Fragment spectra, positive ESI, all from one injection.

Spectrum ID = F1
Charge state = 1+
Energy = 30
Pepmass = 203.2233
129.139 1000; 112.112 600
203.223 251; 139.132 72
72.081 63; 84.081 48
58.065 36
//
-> Putatively Spermine (C10H26N4, [M+H]+): NCCCNCCCCNCCCN. RT = 684 s.
Peak formulas, by exact mass: 58.065 C3H8N+; 72.081 C4H10N+; 84.081 C5H10N+; 129.139 C7H17N2+ loss of C3H10N2; 203.223 precursor

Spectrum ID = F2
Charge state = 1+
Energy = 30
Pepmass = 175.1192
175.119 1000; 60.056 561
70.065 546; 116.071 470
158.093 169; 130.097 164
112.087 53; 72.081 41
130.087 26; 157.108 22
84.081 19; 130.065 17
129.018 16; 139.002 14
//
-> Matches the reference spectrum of Arginine. Formula C6H14N4O2, ion [M+H]+, structure NC(N)=NCCCC(N)C(=O)O. RT = 683 s.
Peak formulas, by exact mass: 70.065 C4H8N+; 72.081 C4H10N+; 112.087 C5H10N3+ loss of CH5NO2; 116.071 C5H10NO2+ loss of CH5N3; 130.097 C5H12N3O+ loss of CH3NO; 157.108 C6H13N4O+ loss of H2O; 158.093 C6H12N3O2+ loss of NH3; 175.119 precursor

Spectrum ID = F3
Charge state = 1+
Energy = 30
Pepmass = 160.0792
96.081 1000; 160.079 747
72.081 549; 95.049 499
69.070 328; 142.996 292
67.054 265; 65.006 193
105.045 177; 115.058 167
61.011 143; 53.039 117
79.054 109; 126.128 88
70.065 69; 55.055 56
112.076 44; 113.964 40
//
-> Composition C7H14NOS+; not identified further. Estimated probability 0.99. RT = 686 s.
Peak formulas, by exact mass: 53.039 C4H5+; 55.055 C4H7+; 61.011 C2H5S+ loss of C5H9NO; 65.006 CH5OS+ loss of C6H9N; 67.054 C5H7+ loss of C2H7NOS; 69.070 C5H9+ loss of C2H5NOS; 70.065 C4H8N+ loss of C3H6OS; 72.081 C4H10N+ loss of C3H4OS; 79.054 C6H7+ loss of CH7NOS; 95.049 C6H7O+ loss of CH7NS; 96.081 C6H10N+ loss of CH4OS; 112.076 C6H10NO+ loss of CH4S; 115.058 C6H11S+ loss of CH3NO; 160.079 precursor

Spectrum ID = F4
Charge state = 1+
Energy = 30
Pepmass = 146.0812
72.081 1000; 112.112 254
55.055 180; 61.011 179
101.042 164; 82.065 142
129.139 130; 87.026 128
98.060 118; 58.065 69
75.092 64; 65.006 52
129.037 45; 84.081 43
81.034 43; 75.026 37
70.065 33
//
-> C6H12NO3+; most likely C6H11NO3 as [M+H]+. No structure assigned. Likely class: Carboxylic acids and derivatives. Estimated probability 0.92. RT = 685 s.
Peak formulas, by exact mass: 55.055 C4H7+ loss of C2H5NO3; 58.065 C3H8N+ loss of C3H4O3; 72.081 C4H10N+ loss of C2H2O3; 81.034 C5H5O+ loss of CH7NO2; 82.065 C5H8N+ loss of CH2O2 + H2O; 84.081 C5H10N+ loss of CH2O3; 98.060 C5H8NO+ loss of CH4O2

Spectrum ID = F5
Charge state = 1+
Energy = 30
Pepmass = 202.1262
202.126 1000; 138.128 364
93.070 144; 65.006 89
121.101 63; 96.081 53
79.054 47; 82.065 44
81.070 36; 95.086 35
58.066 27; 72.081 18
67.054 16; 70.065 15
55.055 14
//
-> Tentative: 9-methanesulfinylnonanenitrile (C10H19NOS, [M+H]+), CS(=O)CCCCCCCCC#N, or a close isomer. RT = 682 s.
Peak formulas, by exact mass: 79.054 C6H7+; 81.070 C6H9+; 82.065 C5H8N+; 93.070 C7H9+; 95.086 C7H11+; 96.081 C6H10N+; 121.101 C9H13+ loss of CH7NOS; 138.128 C9H16N+ loss of CH4OS; 202.126 precursor

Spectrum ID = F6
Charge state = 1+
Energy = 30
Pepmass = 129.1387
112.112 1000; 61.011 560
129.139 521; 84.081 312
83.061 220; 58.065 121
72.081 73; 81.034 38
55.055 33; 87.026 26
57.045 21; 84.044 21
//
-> Composition C7H17N2+; not identified further. Likely class: Organonitrogen compounds. May be an in-source fragment. Estimated probability 1.00. RT = 687 s.
Peak formulas, by exact mass: 58.065 C3H8N+ loss of C4H9N; 72.081 C4H10N+ loss of C3H7N; 84.081 C5H10N+ loss of C2H7N; 112.112 C7H14N+ loss of NH3; 129.139 precursor

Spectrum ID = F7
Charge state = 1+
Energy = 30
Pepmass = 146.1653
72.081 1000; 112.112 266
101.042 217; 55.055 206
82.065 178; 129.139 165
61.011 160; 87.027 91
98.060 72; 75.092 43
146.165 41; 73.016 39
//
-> C7H19N3, seen as [M+H]+. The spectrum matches spermidine, NCCCCNCCCN (MSI level 2). RT = 685 s.
Peak formulas, by exact mass: 55.055 C4H7+ loss of C3H13N3; 72.081 C4H10N+ loss of C3H10N2; 75.092 C3H11N2+ loss of C4H9N; 129.139 C7H17N2+ loss of NH3; 146.165 precursor

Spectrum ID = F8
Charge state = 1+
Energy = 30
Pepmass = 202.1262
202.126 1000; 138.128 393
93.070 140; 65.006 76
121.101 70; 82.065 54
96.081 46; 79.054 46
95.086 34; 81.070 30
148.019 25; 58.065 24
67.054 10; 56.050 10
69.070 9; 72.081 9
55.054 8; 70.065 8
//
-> C10H19NOS, [M+H]+: 9-methanesulfinylnonanenitrile or an isomer (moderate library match). CS(=O)CCCCCCCCC#N. RT = 686 s.
Peak formulas, by exact mass: 79.054 C6H7+; 81.070 C6H9+; 82.065 C5H8N+; 93.070 C7H9+; 95.086 C7H11+; 96.081 C6H10N+; 121.101 C9H13+ loss of CH7NOS; 138.128 C9H16N+ loss of CH4OS; 202.126 precursor

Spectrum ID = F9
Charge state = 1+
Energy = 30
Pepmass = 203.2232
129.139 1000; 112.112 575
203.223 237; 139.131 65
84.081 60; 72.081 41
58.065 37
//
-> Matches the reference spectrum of Spermine. Formula C10H26N4, ion [M+H]+, structure NCCCNCCCCNCCCN. RT = 688 s.
Peak formulas, by exact mass: 58.065 C3H8N+; 72.081 C4H10N+; 84.081 C5H10N+; 129.139 C7H17N2+ loss of C3H10N2; 203.223 precursor

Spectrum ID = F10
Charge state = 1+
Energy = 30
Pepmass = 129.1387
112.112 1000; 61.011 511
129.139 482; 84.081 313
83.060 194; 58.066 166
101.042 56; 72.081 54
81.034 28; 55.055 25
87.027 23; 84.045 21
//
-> Composition C7H17N2+; not identified further. May be an in-source fragment. Estimated probability 1.00. RT = 684 s.
Peak formulas, by exact mass: 58.066 C3H8N+ loss of C4H9N; 72.081 C4H10N+ loss of C3H7N; 84.081 C5H10N+ loss of C2H7N; 112.112 C7H14N+ loss of NH3; 129.139 precursor

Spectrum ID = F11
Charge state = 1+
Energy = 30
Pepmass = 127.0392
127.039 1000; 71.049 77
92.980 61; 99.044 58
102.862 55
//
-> Composition C6H7O3+; not identified further. Estimated probability 0.93. RT = 682 s.
Peak formulas, by exact mass: 71.049 C4H7O+ loss of C2O2; 99.044 C5H7O2+ loss of CO; 127.039 precursor

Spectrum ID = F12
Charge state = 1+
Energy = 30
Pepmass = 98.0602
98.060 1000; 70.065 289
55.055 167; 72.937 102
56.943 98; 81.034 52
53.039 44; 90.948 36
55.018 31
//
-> Composition C5H8NO+; not identified further. May be an in-source fragment. Estimated probability 1.00. RT = 684 s.
Peak formulas, by exact mass: 53.039 C4H5+ loss of CH3NO; 55.018 C3H3O+ loss of C2H5N; 55.055 C4H7+ loss of HNCO; 70.065 C4H8N+ loss of CO; 81.034 C5H5O+ loss of NH3; 98.060 precursor

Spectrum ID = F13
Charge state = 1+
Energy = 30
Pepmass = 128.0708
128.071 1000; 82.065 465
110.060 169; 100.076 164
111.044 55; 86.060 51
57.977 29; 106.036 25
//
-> Composition C6H10NO2+; not identified further. Estimated probability 1.00. RT = 682 s.
Peak formulas, by exact mass: 82.065 C5H8N+ loss of CH2O2; 86.060 C4H8NO+ loss of C2H2O; 100.076 C5H10NO+ loss of CO; 110.060 C6H8NO+ loss of H2O; 111.044 C6H7O2+ loss of NH3; 128.071 precursor

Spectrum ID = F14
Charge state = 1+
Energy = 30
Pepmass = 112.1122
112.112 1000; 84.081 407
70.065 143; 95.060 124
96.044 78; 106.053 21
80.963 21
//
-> Composition C7H14N+; not identified further. May be an in-source fragment. Estimated probability 1.00. RT = 682 s.
Peak formulas, by exact mass: 70.065 C4H8N+ loss of C3H6; 84.081 C5H10N+ loss of C2H4; 112.112 precursor

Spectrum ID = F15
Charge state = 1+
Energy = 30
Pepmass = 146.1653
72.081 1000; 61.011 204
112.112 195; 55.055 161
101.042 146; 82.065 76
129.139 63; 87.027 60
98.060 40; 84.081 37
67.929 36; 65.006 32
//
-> Putatively spermidine (C7H19N3, [M+H]+): C(CCN)CNCCCN. RT = 682 s.
Peak formulas, by exact mass: 55.055 C4H7+ loss of C3H13N3; 72.081 C4H10N+ loss of C3H10N2; 129.139 C7H17N2+ loss of NH3

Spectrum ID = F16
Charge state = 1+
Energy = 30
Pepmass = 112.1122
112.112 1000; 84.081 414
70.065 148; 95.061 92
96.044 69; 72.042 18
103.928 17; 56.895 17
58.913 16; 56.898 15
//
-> Composition C7H14N+; not identified further. May be an in-source fragment. Estimated probability 1.00. RT = 686 s.
Peak formulas, by exact mass: 70.065 C4H8N+ loss of C3H6; 84.081 C5H10N+ loss of C2H4; 112.112 precursor

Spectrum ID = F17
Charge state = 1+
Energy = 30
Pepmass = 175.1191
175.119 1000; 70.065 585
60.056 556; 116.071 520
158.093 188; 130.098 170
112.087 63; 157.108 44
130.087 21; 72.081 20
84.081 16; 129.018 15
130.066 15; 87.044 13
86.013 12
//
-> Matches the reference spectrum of Arginine. Formula C6H14N4O2, ion [M+H]+, structure NC(N)=NCCCC(N)C(=O)O. RT = 687 s.
Peak formulas, by exact mass: 70.065 C4H8N+; 72.081 C4H10N+; 112.087 C5H10N3+ loss of CH5NO2; 116.071 C5H10NO2+ loss of CH5N3; 130.098 C5H12N3O+ loss of CH3NO; 157.108 C6H13N4O+ loss of H2O; 158.093 C6H12N3O2+ loss of NH3; 175.119 precursor

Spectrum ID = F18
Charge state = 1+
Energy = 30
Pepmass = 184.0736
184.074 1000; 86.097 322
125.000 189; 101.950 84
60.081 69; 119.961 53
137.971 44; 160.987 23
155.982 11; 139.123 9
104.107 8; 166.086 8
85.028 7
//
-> Best structure, with high confidence: Phosphocholine, C[N+](C)(C)CCOP(=O)([O-])O (C5H15NO4P, [M]+). Estimated probability 0.98. RT = 685 s.
Peak formulas, by exact mass: 60.081 C3H10N+ protonated trimethylamine; 86.097 C5H12N+ loss of H3PO4; 125.000 C2H6O4P+ loss of C3H9N; 184.074 precursor
Possible structures for C5H14NO4P [M]+ (probability): Phosphocholine, C[N+](C)(C)CCOP(=O)([O-])O (98%); something else (2%)

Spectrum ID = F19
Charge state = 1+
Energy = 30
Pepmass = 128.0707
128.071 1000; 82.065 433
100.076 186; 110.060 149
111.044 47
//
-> Composition C6H10NO2+; not identified further. Estimated probability 1.00. RT = 686 s.
Peak formulas, by exact mass: 82.065 C5H8N+ loss of CH2O2; 100.076 C5H10NO+ loss of CO; 110.060 C6H8NO+ loss of H2O; 111.044 C6H7O2+ loss of NH3; 128.071 precursor

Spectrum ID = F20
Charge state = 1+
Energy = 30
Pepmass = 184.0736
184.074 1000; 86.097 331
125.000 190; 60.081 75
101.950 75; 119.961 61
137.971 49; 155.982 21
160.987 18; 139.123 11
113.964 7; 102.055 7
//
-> Best structure, with high confidence: Phosphocholine, C[N+](C)(C)CCOP(=O)([O-])O (C5H15NO4P, [M]+). Estimated probability 0.98. RT = 689 s.
Peak formulas, by exact mass: 60.081 C3H10N+ protonated trimethylamine; 86.097 C5H12N+ loss of H3PO4; 125.000 C2H6O4P+ loss of C3H9N; 184.074 precursor
Possible structures for C5H14NO4P [M]+ (probability): Phosphocholine, C[N+](C)(C)CCOP(=O)([O-])O (98%); something else (2%)

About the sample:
Organism or sample type: Arabidopsis thaliana
Acquired on: Thermo Q Exactive HF hybrid Orbitrap
Run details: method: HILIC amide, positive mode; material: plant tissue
Title: Arabidopsis Nit1 knockout metabolomics
